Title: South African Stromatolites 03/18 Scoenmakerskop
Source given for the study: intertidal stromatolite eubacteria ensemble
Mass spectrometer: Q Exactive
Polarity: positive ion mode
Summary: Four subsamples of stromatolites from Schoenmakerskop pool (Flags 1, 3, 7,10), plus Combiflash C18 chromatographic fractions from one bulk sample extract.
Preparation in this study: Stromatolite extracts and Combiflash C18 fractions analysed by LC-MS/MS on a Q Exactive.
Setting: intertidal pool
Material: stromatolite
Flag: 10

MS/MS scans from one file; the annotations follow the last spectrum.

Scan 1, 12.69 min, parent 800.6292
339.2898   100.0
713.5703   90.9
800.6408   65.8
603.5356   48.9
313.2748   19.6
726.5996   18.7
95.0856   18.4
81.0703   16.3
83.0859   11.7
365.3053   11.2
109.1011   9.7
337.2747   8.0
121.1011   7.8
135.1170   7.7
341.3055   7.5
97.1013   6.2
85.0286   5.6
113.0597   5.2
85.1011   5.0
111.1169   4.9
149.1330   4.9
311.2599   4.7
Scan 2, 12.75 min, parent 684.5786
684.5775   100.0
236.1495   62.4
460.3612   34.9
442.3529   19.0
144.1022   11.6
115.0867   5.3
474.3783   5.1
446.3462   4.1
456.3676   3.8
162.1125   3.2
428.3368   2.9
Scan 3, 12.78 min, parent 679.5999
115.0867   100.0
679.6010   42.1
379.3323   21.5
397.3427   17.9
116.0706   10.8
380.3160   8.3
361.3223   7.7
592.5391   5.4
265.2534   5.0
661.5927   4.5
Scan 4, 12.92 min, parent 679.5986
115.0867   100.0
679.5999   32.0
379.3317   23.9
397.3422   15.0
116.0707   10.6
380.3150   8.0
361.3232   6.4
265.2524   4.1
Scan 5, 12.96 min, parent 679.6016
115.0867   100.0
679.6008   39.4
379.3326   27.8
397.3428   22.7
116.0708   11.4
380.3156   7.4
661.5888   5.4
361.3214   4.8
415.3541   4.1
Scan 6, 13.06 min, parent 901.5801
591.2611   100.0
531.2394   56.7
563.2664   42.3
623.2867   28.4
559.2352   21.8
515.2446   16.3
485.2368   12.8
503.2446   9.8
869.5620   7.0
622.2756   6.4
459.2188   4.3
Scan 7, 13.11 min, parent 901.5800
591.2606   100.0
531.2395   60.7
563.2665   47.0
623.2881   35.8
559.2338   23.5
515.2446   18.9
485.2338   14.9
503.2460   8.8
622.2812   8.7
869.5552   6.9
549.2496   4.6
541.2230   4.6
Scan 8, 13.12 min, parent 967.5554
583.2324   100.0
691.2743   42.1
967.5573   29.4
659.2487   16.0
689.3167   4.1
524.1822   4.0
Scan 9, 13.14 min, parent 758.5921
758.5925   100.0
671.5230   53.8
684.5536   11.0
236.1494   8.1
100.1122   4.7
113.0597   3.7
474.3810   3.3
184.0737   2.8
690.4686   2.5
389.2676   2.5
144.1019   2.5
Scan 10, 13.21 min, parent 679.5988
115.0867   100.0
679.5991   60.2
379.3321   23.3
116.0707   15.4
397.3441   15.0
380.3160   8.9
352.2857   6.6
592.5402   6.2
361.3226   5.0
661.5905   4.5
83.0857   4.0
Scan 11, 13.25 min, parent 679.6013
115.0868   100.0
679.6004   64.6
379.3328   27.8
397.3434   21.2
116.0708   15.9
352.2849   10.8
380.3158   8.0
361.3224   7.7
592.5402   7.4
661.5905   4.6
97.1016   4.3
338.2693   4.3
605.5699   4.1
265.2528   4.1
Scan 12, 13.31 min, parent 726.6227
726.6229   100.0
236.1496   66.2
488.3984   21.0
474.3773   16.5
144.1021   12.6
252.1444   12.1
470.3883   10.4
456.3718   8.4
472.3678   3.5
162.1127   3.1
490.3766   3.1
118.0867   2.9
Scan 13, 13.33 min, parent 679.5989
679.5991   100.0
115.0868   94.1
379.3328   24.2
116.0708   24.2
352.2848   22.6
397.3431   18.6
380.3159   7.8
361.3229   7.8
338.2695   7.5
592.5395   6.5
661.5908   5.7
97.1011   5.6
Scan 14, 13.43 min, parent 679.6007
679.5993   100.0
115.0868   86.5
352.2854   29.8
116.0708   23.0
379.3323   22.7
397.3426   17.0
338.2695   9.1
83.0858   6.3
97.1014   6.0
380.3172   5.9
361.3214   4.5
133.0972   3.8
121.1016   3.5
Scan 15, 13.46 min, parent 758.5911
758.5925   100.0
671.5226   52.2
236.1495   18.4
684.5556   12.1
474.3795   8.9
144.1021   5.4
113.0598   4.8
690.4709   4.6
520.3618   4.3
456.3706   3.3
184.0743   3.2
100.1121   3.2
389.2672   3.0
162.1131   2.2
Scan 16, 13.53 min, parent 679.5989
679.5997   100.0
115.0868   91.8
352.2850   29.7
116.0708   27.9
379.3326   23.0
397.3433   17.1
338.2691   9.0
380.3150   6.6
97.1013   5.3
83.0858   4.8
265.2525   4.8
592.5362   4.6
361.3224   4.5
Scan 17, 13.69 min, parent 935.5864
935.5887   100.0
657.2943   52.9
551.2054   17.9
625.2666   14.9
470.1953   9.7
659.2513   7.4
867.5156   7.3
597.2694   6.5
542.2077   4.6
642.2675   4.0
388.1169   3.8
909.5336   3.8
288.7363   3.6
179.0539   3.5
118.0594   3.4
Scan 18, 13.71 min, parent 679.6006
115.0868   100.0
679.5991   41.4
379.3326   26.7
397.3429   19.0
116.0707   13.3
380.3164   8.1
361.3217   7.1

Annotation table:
1 (800.6292): Lipid: MGDG 18:1_18:1 (C45H82O10, [M+NH4]+).
Annotated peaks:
  81.0703 C6H9+
  83.0859 C6H11+
  85.0286 C4H5O2+
  85.1011 C6H13+
  95.0856 C7H11+
  97.1013 C7H13+
  109.1011 C8H13+
  111.1169 C8H15+
  113.0597 C6H9O2+
  121.1011 C9H13+
  135.1170 C10H15+
  149.1330 C11H17+
  313.2748 C19H37O3+
  337.2747 C21H37O3+
  339.2898 C21H39O3+
  341.3055 C21H41O3+
  365.3053 C23H41O3+
  603.5356 C39H71O4+
2 (684.5786): Lipid: DGTS 30:0 (C40H77NO7, [M+H]+).
Annotated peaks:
  144.1022 C7H14NO2+
  162.1125 C7H16NO3+
  236.1495 C10H22NO5+
  428.3368 C24H46NO5+
  442.3529 C25H48NO5+
  446.3462 C24H48NO6+
  456.3676 C26H50NO5+
  474.3783 C26H52NO6+
  684.5775 C40H78NO7+ precursor
3 (679.5999): C41H79N2O5+; most likely C41H78N2O5 as [M+H]+. No structure assigned. Confidence 0.98.
Annotated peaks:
  115.0867 C5H11N2O+
  116.0706 C5H10NO2+
  265.2534 C18H33O+
  361.3223 C23H41N2O+
  379.3323 C23H43N2O2+
  380.3160 C23H42NO3+
  397.3427 C23H45N2O3+
  679.6010 C41H79N2O5+ precursor
Candidates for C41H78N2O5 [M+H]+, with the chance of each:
  0.10 CCCCCCCCC=CCCCCCCCC(=O)OC(CCCCCCCCCCCCCCC)CC(=O)NC(CCCN)C(=O)O (in silico)
  0.10 CCCCCCCCC=CCCCCCCCC(=O)OC(CCCCCCCCC)CCCCCCCC(=O)NC(CCCN)C(=O)O
  0.80 something else
4 (679.5986): C41H79N2O5+; most likely C41H78N2O5 as [M+H]+. No structure assigned. Likely class: Carboxylic acids and derivatives. Confidence 0.98.
Annotated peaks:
  115.0867 C5H11N2O+
  116.0707 C5H10NO2+
  265.2524 C18H33O+
  361.3232 C23H41N2O+
  379.3317 C23H43N2O2+
  380.3150 C23H42NO3+
  397.3422 C23H45N2O3+
  679.5999 C41H79N2O5+ precursor
Candidates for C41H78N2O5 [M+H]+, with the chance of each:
  0.10 CCCCCCCCC=CCCCCCCCC(=O)OC(CCCCCCCCCCCCCCC)CC(=O)NC(CCCN)C(=O)O (in silico)
  0.10 CCCCCCCCC=CCCCCCCCC(=O)OC(CCCCCCCCC)CCCCCCCC(=O)NC(CCCN)C(=O)O
  0.80 something else
5 (679.6016): C41H79N2O5+; most likely C41H78N2O5 as [M+H]+. No structure assigned. Confidence 0.98.
Annotated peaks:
  115.0867 C5H11N2O+
  116.0708 C5H10NO2+
  361.3214 C23H41N2O+
  379.3326 C23H43N2O2+
  380.3156 C23H42NO3+
  397.3428 C23H45N2O3+
  415.3541 C23H47N2O4+
  661.5888 C41H77N2O4+
  679.6008 C41H79N2O5+ precursor
Candidates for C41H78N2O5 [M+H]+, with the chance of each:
  0.10 CCCCCCCCC=CCCCCCCCC(=O)OC(CCCCCCCCCCCCCCC)CC(=O)NC(CCCN)C(=O)O (in silico)
  0.10 CCCCCCCCC=CCCCCCCCC(=O)OC(CCCCCCCCC)CCCCCCCC(=O)NC(CCCN)C(=O)O
  0.80 something else
6 (901.5801): C56H77N4O6+; most likely C56H76N4O6 as [M+H]+. No structure assigned. Likely class: Tetrapyrroles and derivatives.
Annotated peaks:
  485.2368 C34H31NO2+•
  531.2394 C33H31N4O3+
  559.2352 C34H31N4O4+
  563.2664 C34H35N4O4+
  591.2611 C35H35N4O5+
  623.2867 C36H39N4O6+
  869.5620 C55H73N4O5+
7 (901.5800): C56H77N4O6+; most likely C56H76N4O6 as [M+H]+. No structure assigned. Confidence 0.94.
Annotated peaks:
  531.2395 C33H31N4O3+
  549.2496 C33H33N4O4+
  559.2338 C34H31N4O4+
  563.2665 C34H35N4O4+
  591.2606 C35H35N4O5+
  623.2881 C36H39N4O6+
  869.5552 C55H73N4O5+
8 (967.5554): Unknown.
9 (758.5921): Level 3: DGTS 36:5 | C46H79NO7 | [M+H]+.
Annotated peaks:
  100.1122 C6H14N+
  113.0597 C6H9O2+
  144.1019 C7H14NO2+
  236.1494 C10H22NO5+
  389.2676 C24H37O4+
  474.3810 C26H52NO6+
  671.5230 C42H71O6+
  758.5925 C46H80NO7+ precursor
10 (679.5988): C41H79N2O5+; most likely C41H78N2O5 as [M+H]+. No structure assigned.
Annotated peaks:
  83.0857 C6H11+
  115.0867 C5H11N2O+
  116.0707 C5H10NO2+
  352.2857 C21H38NO3+
  361.3226 C23H41N2O+
  379.3321 C23H43N2O2+
  380.3160 C23H42NO3+
  397.3441 C23H45N2O3+
  661.5905 C41H77N2O4+
  679.5991 C41H79N2O5+ precursor
Candidates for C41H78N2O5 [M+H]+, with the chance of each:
  0.10 CCCCCCCCC=CCCCCCCCC(=O)OC(CCCCCCCCCCCCCCC)CC(=O)NC(CCCN)C(=O)O (in silico)
  0.10 CCCCCCCCC=CCCCCCCCC(=O)OC(CCCCCCCCC)CCCCCCCC(=O)NC(CCCN)C(=O)O
  0.80 something else
11 (679.6013): C41H79N2O5+; most likely C41H78N2O5 as [M+H]+. No structure assigned. Likely class: Carboxylic acids and derivatives. Confidence 0.96.
Annotated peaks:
  97.1016 C7H13+
  115.0868 C5H11N2O+
  116.0708 C5H10NO2+
  265.2528 C18H33O+
  338.2693 C20H36NO3+
  352.2849 C21H38NO3+
  361.3224 C23H41N2O+
  379.3328 C23H43N2O2+
  380.3158 C23H42NO3+
  397.3434 C23H45N2O3+
  661.5905 C41H77N2O4+
  679.6004 C41H79N2O5+ precursor
Candidates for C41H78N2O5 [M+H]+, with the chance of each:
  0.10 CCCCCCCCC=CCCCCCCCC(=O)OC(CCCCCCCCCCCCCCC)CC(=O)NC(CCCN)C(=O)O (in silico)
  0.10 CCCCCCCCC=CCCCCCCCC(=O)OC(CCCCCCCCC)CCCCCCCC(=O)NC(CCCN)C(=O)O
  0.80 something else
12 (726.6227): DGTS 33:0, C43H83NO7, [M+H]+; DGTS or DGTA betaine lipid by its class-specific fragments.
Annotated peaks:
  118.0867 C5H12NO2+
  144.1021 C7H14NO2+
  162.1127 C7H16NO3+
  236.1496 C10H22NO5+
  252.1444 C10H22NO6+
  474.3773 C26H52NO6+
  726.6229 C43H84NO7+ precursor
13 (679.5989): C41H79N2O5+; most likely C41H78N2O5 as [M+H]+. No structure assigned.
Annotated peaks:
  97.1011 C7H13+
  115.0868 C5H11N2O+
  116.0708 C5H10NO2+
  338.2695 C20H36NO3+
  352.2848 C21H38NO3+
  361.3229 C23H41N2O+
  379.3328 C23H43N2O2+
  380.3159 C23H42NO3+
  397.3431 C23H45N2O3+
  661.5908 C41H77N2O4+
  679.5991 C41H79N2O5+ precursor
Candidates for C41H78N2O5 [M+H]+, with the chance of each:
  0.10 CCCCCCCCC=CCCCCCCCC(=O)OC(CCCCCCCCCCCCCCC)CC(=O)NC(CCCN)C(=O)O (in silico)
  0.10 CCCCCCCCC=CCCCCCCCC(=O)OC(CCCCCCCCC)CCCCCCCC(=O)NC(CCCN)C(=O)O
  0.80 something else
14 (679.6007): C41H79N2O5+; most likely C41H78N2O5 as [M+H]+. No structure assigned. Likely class: Carboxylic acids and derivatives. Confidence 0.94.
Annotated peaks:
  83.0858 C6H11+
  97.1014 C7H13+
  115.0868 C5H11N2O+
  116.0708 C5H10NO2+
  121.1016 C9H13+
  133.0972 C5H13N2O2+
  338.2695 C20H36NO3+
  352.2854 C21H38NO3+
  361.3214 C23H41N2O+
  379.3323 C23H43N2O2+
  380.3172 C23H42NO3+
  397.3426 C23H45N2O3+
  679.5993 C41H79N2O5+ precursor
Candidates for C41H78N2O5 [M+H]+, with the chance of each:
  0.10 CCCCCCCCC=CCCCCCCCC(=O)OC(CCCCCCCCCCCCCCC)CC(=O)NC(CCCN)C(=O)O (in silico)
  0.10 CCCCCCCCC=CCCCCCCCC(=O)OC(CCCCCCCCC)CCCCCCCC(=O)NC(CCCN)C(=O)O
  0.80 something else
15 (758.5911): DGTS or DGTA betaine lipid; DGTS 36:5; C46H79NO7; [M+H]+. Sum composition; the individual chains are not resolved.
Annotated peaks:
  100.1121 C6H14N+
  113.0598 C6H9O2+
  144.1021 C7H14NO2+
  162.1131 C7H16NO3+
  236.1495 C10H22NO5+
  456.3706 C26H50NO5+
  474.3795 C26H52NO6+
  520.3618 C30H50NO6+
  671.5226 C42H71O6+
  684.5556 C43H74NO5+
  758.5925 C46H80NO7+ precursor
16 (679.5989): C41H79N2O5+; most likely C41H78N2O5 as [M+H]+. No structure assigned. Likely class: Carboxylic acids and derivatives. Confidence 0.95.
Annotated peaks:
  83.0858 C6H11+
  97.1013 C7H13+
  115.0868 C5H11N2O+
  116.0708 C5H10NO2+
  265.2525 C18H33O+
  338.2691 C20H36NO3+
  352.2850 C21H38NO3+
  361.3224 C23H41N2O+
  379.3326 C23H43N2O2+
  380.3150 C23H42NO3+
  397.3433 C23H45N2O3+
  679.5997 C41H79N2O5+ precursor
Candidates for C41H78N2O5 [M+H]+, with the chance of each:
  0.10 CCCCCCCCC=CCCCCCCCC(=O)OC(CCCCCCCCCCCCCCC)CC(=O)NC(CCCN)C(=O)O (in silico)
  0.10 CCCCCCCCC=CCCCCCCCC(=O)OC(CCCCCCCCC)CCCCCCCC(=O)NC(CCCN)C(=O)O
  0.80 something else
17 (935.5864): Unknown.
18 (679.6006): C41H79N2O5+; most likely C41H78N2O5 as [M+H]+. No structure assigned. Confidence 0.98.
Annotated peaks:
  115.0868 C5H11N2O+
  116.0707 C5H10NO2+
  361.3217 C23H41N2O+
  379.3326 C23H43N2O2+
  380.3164 C23H42NO3+
  397.3429 C23H45N2O3+
  679.5991 C41H79N2O5+ precursor
Candidates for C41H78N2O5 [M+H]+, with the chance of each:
  0.10 CCCCCCCCC=CCCCCCCCC(=O)OC(CCCCCCCCCCCCCCC)CC(=O)NC(CCCN)C(=O)O (in silico)
  0.10 CCCCCCCCC=CCCCCCCCC(=O)OC(CCCCCCCCC)CCCCCCCC(=O)NC(CCCN)C(=O)O
  0.80 something else
